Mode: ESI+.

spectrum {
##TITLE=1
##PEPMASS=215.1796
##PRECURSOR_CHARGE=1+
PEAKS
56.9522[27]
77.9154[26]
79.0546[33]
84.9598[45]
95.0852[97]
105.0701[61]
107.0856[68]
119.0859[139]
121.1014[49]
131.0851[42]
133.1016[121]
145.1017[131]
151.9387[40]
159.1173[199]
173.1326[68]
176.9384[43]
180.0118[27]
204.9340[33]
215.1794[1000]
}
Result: Composition C16H23+; not identified further. Elutes at 5.3 min.
Annotated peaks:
  m/z 79.0546 C6H7+
  m/z 95.0852 C7H11+
  m/z 105.0701 C8H9+
  m/z 107.0856 C8H11+
  m/z 119.0859 C9H11+ (loss of C7H12)
  m/z 121.1014 C9H13+ (loss of C7H10)
  m/z 131.0851 C10H11+ (loss of C6H12)
  m/z 133.1016 C10H13+ (loss of C6H10)
  m/z 145.1017 C11H13+ (loss of C5H10)
  m/z 159.1173 C12H15+ (loss of C4H8)
  m/z 173.1326 C13H17+ (loss of C3H6)
  m/z 215.1794 precursor

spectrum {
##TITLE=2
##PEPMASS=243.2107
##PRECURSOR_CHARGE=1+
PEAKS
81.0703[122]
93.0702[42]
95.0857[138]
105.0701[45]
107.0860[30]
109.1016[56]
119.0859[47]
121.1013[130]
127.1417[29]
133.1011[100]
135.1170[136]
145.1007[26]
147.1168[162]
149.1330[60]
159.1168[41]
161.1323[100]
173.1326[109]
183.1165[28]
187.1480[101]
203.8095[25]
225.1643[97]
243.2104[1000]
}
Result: Composition C18H27+; not identified further. Elutes at 5.3 min.
Annotated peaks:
  m/z 81.0703 C6H9+
  m/z 93.0702 C7H9+
  m/z 95.0857 C7H11+
  m/z 105.0701 C8H9+
  m/z 107.0860 C8H11+
  m/z 109.1016 C8H13+
  m/z 119.0859 C9H11+
  m/z 121.1013 C9H13+
  m/z 133.1011 C10H13+
  m/z 135.1170 C10H15+
  m/z 145.1007 C11H13+ (loss of C7H14)
  m/z 147.1168 C11H15+ (loss of C7H12)
  m/z 149.1330 C11H17+ (loss of C7H10)
  m/z 159.1168 C12H15+ (loss of C6H12)
  m/z 161.1323 C12H17+ (loss of C6H10)
  m/z 173.1326 C13H17+ (loss of C5H10)
  m/z 187.1480 C14H19+ (loss of C4H8)
  m/z 243.2104 precursor

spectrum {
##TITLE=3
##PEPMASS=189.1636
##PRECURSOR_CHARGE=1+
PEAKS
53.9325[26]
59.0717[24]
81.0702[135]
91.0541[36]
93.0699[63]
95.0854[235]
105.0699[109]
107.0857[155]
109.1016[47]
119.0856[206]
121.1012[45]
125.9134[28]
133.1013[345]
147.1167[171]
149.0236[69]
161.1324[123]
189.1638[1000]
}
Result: Composition C14H21+; not identified further. Elutes at 5.4 min.
Annotated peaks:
  m/z 81.0702 C6H9+
  m/z 91.0541 C7H7+ (loss of C7H14)
  m/z 93.0699 C7H9+ (loss of C7H12)
  m/z 95.0854 C7H11+ (loss of C7H10)
  m/z 105.0699 C8H9+ (loss of C6H12)
  m/z 107.0857 C8H11+ (loss of C6H10)
  m/z 109.1016 C8H13+ (loss of C6H8)
  m/z 119.0856 C9H11+ (loss of C5H10)
  m/z 121.1012 C9H13+ (loss of C5H8)
  m/z 133.1013 C10H13+ (loss of C4H8)
  m/z 147.1167 C11H15+ (loss of C3H6)
  m/z 161.1324 C12H17+ (loss of C2H4)
  m/z 189.1638 precursor

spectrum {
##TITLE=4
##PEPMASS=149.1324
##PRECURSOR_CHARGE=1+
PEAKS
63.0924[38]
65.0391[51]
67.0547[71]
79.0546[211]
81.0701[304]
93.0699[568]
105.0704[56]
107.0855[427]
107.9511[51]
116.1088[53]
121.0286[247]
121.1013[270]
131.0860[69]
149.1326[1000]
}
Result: Composition C11H17+; not identified further. Elutes at 5.4 min.
Annotated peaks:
  m/z 65.0391 C5H5+ (loss of C6H12)
  m/z 67.0547 C5H7+ (loss of C6H10)
  m/z 79.0546 C6H7+ (loss of C5H10)
  m/z 81.0701 C6H9+ (loss of C5H8)
  m/z 93.0699 C7H9+ (loss of C4H8)
  m/z 105.0704 C8H9+ (loss of C3H8)
  m/z 107.0855 C8H11+ (loss of C3H6)
  m/z 121.1013 C9H13+ (loss of C2H4)
  m/z 149.1326 precursor

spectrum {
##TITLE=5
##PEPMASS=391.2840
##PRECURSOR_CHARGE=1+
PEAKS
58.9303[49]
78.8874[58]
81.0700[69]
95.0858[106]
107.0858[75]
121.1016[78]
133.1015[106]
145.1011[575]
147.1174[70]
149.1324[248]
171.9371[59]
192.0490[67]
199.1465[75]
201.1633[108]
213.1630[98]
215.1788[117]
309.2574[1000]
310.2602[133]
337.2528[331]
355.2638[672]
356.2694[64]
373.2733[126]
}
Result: C24H38O4, [M+H]+: 12-Ketolithocholic acid or an isomer (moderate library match). CC(CCC(=O)O)C1CCC2C3CCC4CC(O)CCC4(C)C3CC(=O)C12C. Belongs to Steroids and steroid derivatives. Elutes at 5.4 min.
Annotated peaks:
  m/z 81.0700 C6H9+
  m/z 95.0858 C7H11+
  m/z 107.0858 C8H11+
  m/z 121.1016 C9H13+
  m/z 133.1015 C10H13+
  m/z 145.1011 C11H13+
  m/z 147.1174 C11H15+
  m/z 149.1324 C11H17+
  m/z 201.1633 C15H21+
  m/z 213.1630 C16H21+
  m/z 215.1788 C16H23+
  m/z 309.2574 C23H33+ (loss of CH6O4)
  m/z 337.2528 C24H33O+ (loss of 3 H2O)
  m/z 355.2638 C24H35O2+ (loss of 2 H2O)
  m/z 373.2733 C24H37O3+ (loss of H2O)

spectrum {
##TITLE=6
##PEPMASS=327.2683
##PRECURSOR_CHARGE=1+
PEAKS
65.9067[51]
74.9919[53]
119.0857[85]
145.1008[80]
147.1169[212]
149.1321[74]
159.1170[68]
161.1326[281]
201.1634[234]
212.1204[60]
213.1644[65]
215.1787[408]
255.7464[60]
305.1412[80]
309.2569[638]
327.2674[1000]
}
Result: Composition C23H35O+; not identified further. Elutes at 5.4 min.
Annotated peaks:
  m/z 119.0857 C9H11+
  m/z 145.1008 C11H13+
  m/z 147.1169 C11H15+
  m/z 149.1321 C11H17+
  m/z 159.1170 C12H15+
  m/z 161.1326 C12H17+
  m/z 201.1634 C15H21+
  m/z 213.1644 C16H21+
  m/z 215.1787 C16H23+
  m/z 309.2569 C23H33+ (loss of H2O)
  m/z 327.2674 precursor

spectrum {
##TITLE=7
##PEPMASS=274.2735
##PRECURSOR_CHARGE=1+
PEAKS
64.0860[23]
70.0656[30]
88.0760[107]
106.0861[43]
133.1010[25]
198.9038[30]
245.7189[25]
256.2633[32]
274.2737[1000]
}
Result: Composition C16H36NO2+; not identified further. Elutes at 5.4 min.
Ranked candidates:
  Palmitic acid, CCCCCCCCCCCCCCCC(=O)O as [M+NH4]+, p=0.30
  Lauryldiethanolamine, CCCCCCCCCCCCN(CCO)CCO as [M+H]+, p=0.20
  not listed, p=0.50
Annotated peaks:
  m/z 70.0656 C4H8N+
  m/z 88.0760 C4H10NO+
  m/z 106.0861 C4H12NO2+
  m/z 256.2633 C16H34NO+ (loss of H2O)
  m/z 274.2737 precursor

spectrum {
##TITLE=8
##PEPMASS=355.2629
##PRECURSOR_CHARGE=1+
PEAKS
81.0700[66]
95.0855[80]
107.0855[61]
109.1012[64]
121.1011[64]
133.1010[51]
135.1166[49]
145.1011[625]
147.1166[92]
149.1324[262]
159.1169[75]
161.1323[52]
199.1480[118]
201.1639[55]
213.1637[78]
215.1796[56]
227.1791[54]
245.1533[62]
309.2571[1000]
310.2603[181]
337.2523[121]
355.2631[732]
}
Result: Composition C24H35O2+; not identified further. Class: Steroids and steroid derivatives. Elutes at 5.4 min.
Annotated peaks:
  m/z 81.0700 C6H9+
  m/z 95.0855 C7H11+
  m/z 107.0855 C8H11+
  m/z 109.1012 C8H13+
  m/z 121.1011 C9H13+
  m/z 133.1010 C10H13+
  m/z 135.1166 C10H15+
  m/z 145.1011 C11H13+
  m/z 147.1166 C11H15+
  m/z 149.1324 C11H17+
  m/z 159.1169 C12H15+
  m/z 161.1323 C12H17+
  m/z 199.1480 C15H19+
  m/z 201.1639 C15H21+
  m/z 213.1637 C16H21+
  m/z 215.1796 C16H23+
  m/z 227.1791 C17H23+
  m/z 245.1533 C16H21O2+
  m/z 309.2571 C23H33+ (loss of CH2O2)
  m/z 337.2523 C24H33O+ (loss of H2O)
  m/z 355.2631 precursor

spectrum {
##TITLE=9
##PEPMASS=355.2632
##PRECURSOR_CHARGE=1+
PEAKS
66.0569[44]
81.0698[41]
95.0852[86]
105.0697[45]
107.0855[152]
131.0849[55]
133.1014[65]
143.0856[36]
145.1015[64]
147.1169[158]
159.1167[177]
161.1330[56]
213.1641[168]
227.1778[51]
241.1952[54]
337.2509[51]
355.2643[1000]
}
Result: Composition C24H35O2+; not identified further. Class: Steroids and steroid derivatives. Elutes at 5.6 min.
Annotated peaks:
  m/z 81.0698 C6H9+
  m/z 95.0852 C7H11+
  m/z 105.0697 C8H9+
  m/z 107.0855 C8H11+
  m/z 131.0849 C10H11+
  m/z 133.1014 C10H13+
  m/z 143.0856 C11H11+
  m/z 145.1015 C11H13+
  m/z 147.1169 C11H15+
  m/z 159.1167 C12H15+
  m/z 161.1330 C12H17+
  m/z 213.1641 C16H21+
  m/z 241.1952 C18H25+
  m/z 355.2643 precursor

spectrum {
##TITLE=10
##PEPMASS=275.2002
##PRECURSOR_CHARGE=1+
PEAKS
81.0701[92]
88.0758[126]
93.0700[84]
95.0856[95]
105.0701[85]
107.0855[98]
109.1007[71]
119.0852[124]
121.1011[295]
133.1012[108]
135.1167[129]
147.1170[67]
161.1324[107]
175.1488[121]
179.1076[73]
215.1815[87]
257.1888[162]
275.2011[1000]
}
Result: Composition C18H27O2+; not identified further. Elutes at 5.7 min.
Annotated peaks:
  m/z 81.0701 C6H9+
  m/z 93.0700 C7H9+
  m/z 95.0856 C7H11+
  m/z 105.0701 C8H9+
  m/z 107.0855 C8H11+
  m/z 109.1007 C8H13+
  m/z 119.0852 C9H11+
  m/z 121.1011 C9H13+
  m/z 133.1012 C10H13+
  m/z 135.1167 C10H15+
  m/z 147.1170 C11H15+
  m/z 161.1324 C12H17+
  m/z 175.1488 C13H19+
  m/z 179.1076 C11H15O2+ (loss of C7H12)
  m/z 275.2011 precursor

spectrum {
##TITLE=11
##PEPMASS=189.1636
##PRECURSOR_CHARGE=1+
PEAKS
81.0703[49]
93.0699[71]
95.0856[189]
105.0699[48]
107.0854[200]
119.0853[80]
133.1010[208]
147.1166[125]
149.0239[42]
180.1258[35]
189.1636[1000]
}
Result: Composition C14H21+; not identified further. Elutes at 5.7 min.
Annotated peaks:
  m/z 81.0703 C6H9+
  m/z 93.0699 C7H9+ (loss of C7H12)
  m/z 95.0856 C7H11+ (loss of C7H10)
  m/z 105.0699 C8H9+ (loss of C6H12)
  m/z 107.0854 C8H11+ (loss of C6H10)
  m/z 119.0853 C9H11+ (loss of C5H10)
  m/z 133.1010 C10H13+ (loss of C4H8)
  m/z 147.1166 C11H15+ (loss of C3H6)
  m/z 189.1636 precursor

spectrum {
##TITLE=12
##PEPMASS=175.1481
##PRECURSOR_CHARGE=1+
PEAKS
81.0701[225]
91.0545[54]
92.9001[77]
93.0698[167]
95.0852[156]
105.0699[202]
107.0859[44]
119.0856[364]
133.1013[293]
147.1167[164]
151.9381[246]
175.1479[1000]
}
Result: Composition C13H19+; not identified further. Elutes at 5.7 min.
Annotated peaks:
  m/z 81.0701 C6H9+ (loss of C7H10)
  m/z 91.0545 C7H7+ (loss of C6H12)
  m/z 93.0698 C7H9+ (loss of C6H10)
  m/z 95.0852 C7H11+ (loss of C6H8)
  m/z 105.0699 C8H9+ (loss of C5H10)
  m/z 107.0859 C8H11+ (loss of C5H8)
  m/z 119.0856 C9H11+ (loss of C4H8)
  m/z 133.1013 C10H13+ (loss of C3H6)
  m/z 147.1167 C11H15+ (loss of C2H4)
  m/z 175.1479 precursor

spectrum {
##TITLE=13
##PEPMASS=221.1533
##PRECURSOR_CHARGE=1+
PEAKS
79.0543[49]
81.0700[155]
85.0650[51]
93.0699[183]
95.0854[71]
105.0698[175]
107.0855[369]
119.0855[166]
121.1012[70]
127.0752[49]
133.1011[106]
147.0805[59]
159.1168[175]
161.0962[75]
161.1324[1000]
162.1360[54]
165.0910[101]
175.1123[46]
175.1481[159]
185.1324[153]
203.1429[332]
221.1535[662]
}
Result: Composition C14H21O2+; not identified further. Elutes at 5.7 min.
Annotated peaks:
  m/z 79.0543 C6H7+
  m/z 81.0700 C6H9+
  m/z 85.0650 C5H9O+
  m/z 93.0699 C7H9+
  m/z 95.0854 C7H11+
  m/z 105.0698 C8H9+
  m/z 107.0855 C8H11+
  m/z 119.0855 C9H11+
  m/z 121.1012 C9H13+
  m/z 127.0752 C7H11O2+ (loss of C7H10)
  m/z 133.1011 C10H13+ (loss of C4H8O2)
  m/z 147.0805 C10H11O+ (loss of C4H10O)
  m/z 159.1168 C12H15+ (loss of C2H6O2)
  m/z 161.0962 C11H13O+ (loss of C3H8O)
  m/z 161.1324 C12H17+ (loss of C2H4O2)
  m/z 165.0910 C10H13O2+ (loss of C4H8)
  m/z 175.1123 C12H15O+ (loss of C2H6O)
  m/z 175.1481 C13H19+ (loss of CH2O2)
  m/z 185.1324 C14H17+ (loss of 2 H2O)
  m/z 203.1429 C14H19O+ (loss of H2O)
  m/z 221.1535 precursor

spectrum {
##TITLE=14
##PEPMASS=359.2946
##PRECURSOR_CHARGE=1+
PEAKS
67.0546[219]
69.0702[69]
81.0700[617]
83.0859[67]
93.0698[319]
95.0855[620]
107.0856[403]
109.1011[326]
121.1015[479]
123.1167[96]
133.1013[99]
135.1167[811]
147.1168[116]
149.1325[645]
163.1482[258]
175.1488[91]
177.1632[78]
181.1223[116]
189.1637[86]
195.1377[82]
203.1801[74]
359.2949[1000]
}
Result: Putatively Lithocholic acid (C24H40O3, [M+H-H2O]+): CC(CCC(=O)O)C1CCC2C3CCC4CC(O)CCC4(C)C3CCC12C A positional isomer or stereoisomer could give the same spectrum. Compound class: Steroids and steroid derivatives. Elutes at 6.6 min.
Annotated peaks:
  m/z 67.0546 C5H7+
  m/z 69.0702 C5H9+
  m/z 81.0700 C6H9+
  m/z 83.0859 C6H11+
  m/z 93.0698 C7H9+
  m/z 95.0855 C7H11+
  m/z 107.0856 C8H11+
  m/z 109.1011 C8H13+
  m/z 121.1015 C9H13+
  m/z 123.1167 C9H15+
  m/z 133.1013 C10H13+
  m/z 135.1167 C10H15+
  m/z 147.1168 C11H15+
  m/z 149.1325 C11H17+
  m/z 163.1482 C12H19+
  m/z 175.1488 C13H19+
  m/z 177.1632 C13H21+
  m/z 181.1223 C11H17O2+
  m/z 189.1637 C14H21+
  m/z 195.1377 C12H19O2+
  m/z 203.1801 C15H23+
  m/z 359.2949 precursor

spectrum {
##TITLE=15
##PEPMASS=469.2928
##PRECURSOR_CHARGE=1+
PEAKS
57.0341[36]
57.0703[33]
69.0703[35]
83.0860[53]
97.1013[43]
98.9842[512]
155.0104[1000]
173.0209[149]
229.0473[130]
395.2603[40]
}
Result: [M+H]+ of LPG O-16:1, C22H45O8P. Elutes at 6.8 min.
Annotated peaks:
  m/z 83.0860 C6H11+
  m/z 97.1013 C7H13+
  m/z 98.9842 H4O4P+
  m/z 155.0104 C3H8O5P+
  m/z 173.0209 C3H10O6P+
  m/z 229.0473 C6H14O7P+

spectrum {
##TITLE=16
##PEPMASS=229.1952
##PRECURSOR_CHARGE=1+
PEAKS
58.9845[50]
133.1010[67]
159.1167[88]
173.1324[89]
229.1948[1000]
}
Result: Composition C17H25+; not identified further. Elutes at 7.1 min.
Annotated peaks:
  m/z 133.1010 C10H13+ (loss of C7H12)
  m/z 159.1167 C12H15+ (loss of C5H10)
  m/z 173.1324 C13H17+ (loss of C4H8)
  m/z 229.1948 precursor

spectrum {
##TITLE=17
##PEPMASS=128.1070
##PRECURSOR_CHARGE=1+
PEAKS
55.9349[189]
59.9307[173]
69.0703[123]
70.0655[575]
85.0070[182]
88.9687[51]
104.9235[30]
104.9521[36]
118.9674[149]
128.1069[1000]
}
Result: Composition C7H14NO+; not identified further. Elutes at 7.3 min.
Annotated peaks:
  m/z 69.0703 C5H9+ (loss of C2H5NO)
  m/z 70.0655 C4H8N+ (loss of C3H6O)
  m/z 128.1069 precursor

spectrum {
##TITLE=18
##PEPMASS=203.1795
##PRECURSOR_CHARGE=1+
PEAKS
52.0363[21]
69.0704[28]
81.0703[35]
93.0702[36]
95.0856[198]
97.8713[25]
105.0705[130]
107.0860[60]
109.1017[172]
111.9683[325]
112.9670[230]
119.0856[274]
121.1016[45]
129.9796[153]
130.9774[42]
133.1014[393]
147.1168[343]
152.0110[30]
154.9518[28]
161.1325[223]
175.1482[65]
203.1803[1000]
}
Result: Composition C15H23+; not identified further. Elutes at 7.5 min.
Annotated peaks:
  m/z 69.0704 C5H9+
  m/z 81.0703 C6H9+
  m/z 93.0702 C7H9+
  m/z 95.0856 C7H11+
  m/z 105.0705 C8H9+ (loss of C7H14)
  m/z 107.0860 C8H11+ (loss of C7H12)
  m/z 109.1017 C8H13+ (loss of C7H10)
  m/z 119.0856 C9H11+ (loss of C6H12)
  m/z 121.1016 C9H13+ (loss of C6H10)
  m/z 133.1014 C10H13+ (loss of C5H10)
  m/z 147.1168 C11H15+ (loss of C4H8)
  m/z 161.1325 C12H17+ (loss of C3H6)
  m/z 175.1482 C13H19+ (loss of C2H4)
  m/z 203.1803 precursor

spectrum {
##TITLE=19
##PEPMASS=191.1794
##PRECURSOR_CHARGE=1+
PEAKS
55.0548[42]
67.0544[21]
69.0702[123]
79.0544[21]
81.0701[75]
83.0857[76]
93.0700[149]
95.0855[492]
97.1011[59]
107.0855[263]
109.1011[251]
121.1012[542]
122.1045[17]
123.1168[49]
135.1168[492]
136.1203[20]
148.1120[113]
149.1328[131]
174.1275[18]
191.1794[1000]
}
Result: Composition C14H23+; not identified further. Elutes at 7.5 min.
Annotated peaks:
  m/z 55.0548 C4H7+
  m/z 69.0702 C5H9+
  m/z 81.0701 C6H9+
  m/z 83.0857 C6H11+
  m/z 93.0700 C7H9+ (loss of C7H14)
  m/z 95.0855 C7H11+ (loss of C7H12)
  m/z 97.1011 C7H13+ (loss of C7H10)
  m/z 107.0855 C8H11+ (loss of C6H12)
  m/z 109.1011 C8H13+ (loss of C6H10)
  m/z 121.1012 C9H13+ (loss of C5H10)
  m/z 123.1168 C9H15+ (loss of C5H8)
  m/z 135.1168 C10H15+ (loss of C4H8)
  m/z 149.1328 C11H17+ (loss of C3H6)
  m/z 191.1794 precursor

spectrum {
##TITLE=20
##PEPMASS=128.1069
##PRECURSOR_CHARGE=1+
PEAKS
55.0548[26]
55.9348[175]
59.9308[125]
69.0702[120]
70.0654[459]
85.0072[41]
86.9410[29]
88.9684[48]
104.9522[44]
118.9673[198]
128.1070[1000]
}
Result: Composition C7H14NO+; not identified further. Elutes at 7.7 min.
Annotated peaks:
  m/z 55.0548 C4H7+ (loss of C3H7NO)
  m/z 69.0702 C5H9+ (loss of C2H5NO)
  m/z 70.0654 C4H8N+ (loss of C3H6O)
  m/z 128.1070 precursor

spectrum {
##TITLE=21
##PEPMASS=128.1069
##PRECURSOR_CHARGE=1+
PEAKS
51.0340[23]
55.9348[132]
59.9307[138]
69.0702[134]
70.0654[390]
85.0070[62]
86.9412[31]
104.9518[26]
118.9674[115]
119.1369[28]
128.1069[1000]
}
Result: Composition C7H14NO+; not identified further. Elutes at 7.9 min.
Annotated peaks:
  m/z 69.0702 C5H9+ (loss of C2H5NO)
  m/z 70.0654 C4H8N+ (loss of C3H6O)
  m/z 128.1069 precursor

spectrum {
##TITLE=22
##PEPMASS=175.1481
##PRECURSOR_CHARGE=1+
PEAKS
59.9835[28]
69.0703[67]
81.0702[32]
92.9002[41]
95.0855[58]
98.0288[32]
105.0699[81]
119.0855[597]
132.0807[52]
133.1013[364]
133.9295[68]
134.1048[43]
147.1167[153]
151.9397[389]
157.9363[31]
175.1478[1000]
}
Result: Composition C13H19+; not identified further. Elutes at 8.0 min.
Annotated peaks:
  m/z 69.0703 C5H9+
  m/z 81.0702 C6H9+ (loss of C7H10)
  m/z 95.0855 C7H11+ (loss of C6H8)
  m/z 105.0699 C8H9+ (loss of C5H10)
  m/z 119.0855 C9H11+ (loss of C4H8)
  m/z 133.1013 C10H13+ (loss of C3H6)
  m/z 147.1167 C11H15+ (loss of C2H4)
  m/z 175.1478 precursor

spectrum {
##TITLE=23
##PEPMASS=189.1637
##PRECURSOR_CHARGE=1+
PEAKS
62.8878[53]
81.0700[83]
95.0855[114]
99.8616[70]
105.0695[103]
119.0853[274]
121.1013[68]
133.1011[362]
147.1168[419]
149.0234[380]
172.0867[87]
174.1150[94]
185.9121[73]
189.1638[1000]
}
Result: Composition C14H21+; not identified further. Elutes at 8.0 min.
Ranked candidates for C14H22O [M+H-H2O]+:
  C=C(C)C1CCC2(C)CCC(O)C=C2C1, p=0.04
  CC1=CC2(C=CC(C)O2)C(C(C)C)CC1, p=0.03
  7,7-dimethyl-6-methylidenetricyclo[6.2.1.01,5]undecan-3-ol, C=C1C2CC(O)CC23CCC(C3)C1(C)C, p=0.03
  not listed, p=0.90
Annotated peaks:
  m/z 81.0700 C6H9+
  m/z 95.0855 C7H11+ (loss of C7H10)
  m/z 105.0695 C8H9+ (loss of C6H12)
  m/z 119.0853 C9H11+ (loss of C5H10)
  m/z 121.1013 C9H13+ (loss of C5H8)
  m/z 133.1011 C10H13+ (loss of C4H8)
  m/z 147.1168 C11H15+ (loss of C3H6)
  m/z 189.1638 precursor

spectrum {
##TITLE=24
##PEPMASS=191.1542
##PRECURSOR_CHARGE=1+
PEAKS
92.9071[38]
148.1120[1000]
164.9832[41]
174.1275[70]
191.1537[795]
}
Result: Likely formula C12H18N2 ([M+H]+, ion C12H19N2+). Elutes at 8.2 min.
Ranked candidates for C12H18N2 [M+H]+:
  1-(2,3-dimethylphenyl)piperazine, Cc1cccc(N2CCNCC2)c1C, p=0.22
  1-(3,4-dimethylphenyl)piperazine, Cc1ccc(N2CCNCC2)cc1C, p=0.13
  1-(3,5-dimethylphenyl)piperazine, Cc1cc(C)cc(N2CCNCC2)c1, p=0.12
  not listed, p=0.53
Annotated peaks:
  m/z 148.1120 C10H14N+ (loss of C2H5N)
  m/z 174.1275 C12H16N+ (loss of NH3)
  m/z 191.1537 precursor

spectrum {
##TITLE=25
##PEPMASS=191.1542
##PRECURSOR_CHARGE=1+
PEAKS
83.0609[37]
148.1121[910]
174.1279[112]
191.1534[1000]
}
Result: Likely formula C12H18N2 ([M+H]+, ion C12H19N2+). Elutes at 8.7 min.
Ranked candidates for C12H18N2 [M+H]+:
  1-(2,3-dimethylphenyl)piperazine, Cc1cccc(N2CCNCC2)c1C, p=0.22
  1-(3,4-dimethylphenyl)piperazine, Cc1ccc(N2CCNCC2)cc1C, p=0.12
  1-(3,5-dimethylphenyl)piperazine, Cc1cc(C)cc(N2CCNCC2)c1, p=0.12
  not listed, p=0.54
Annotated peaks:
  m/z 83.0609 C4H7N2+
  m/z 148.1121 C10H14N+ (loss of C2H5N)
  m/z 174.1279 C12H16N+ (loss of NH3)
  m/z 191.1534 precursor

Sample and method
Organism: Rattus norvegicus
Acquired on: Q Exactive
Sample: material: cecum; extract: 50% MeOH; setting: site MI; method: C18 reverse phase, positive mode, Q Exactive
Dataset: CMI - SEED - Cecum Metabolomics
Repository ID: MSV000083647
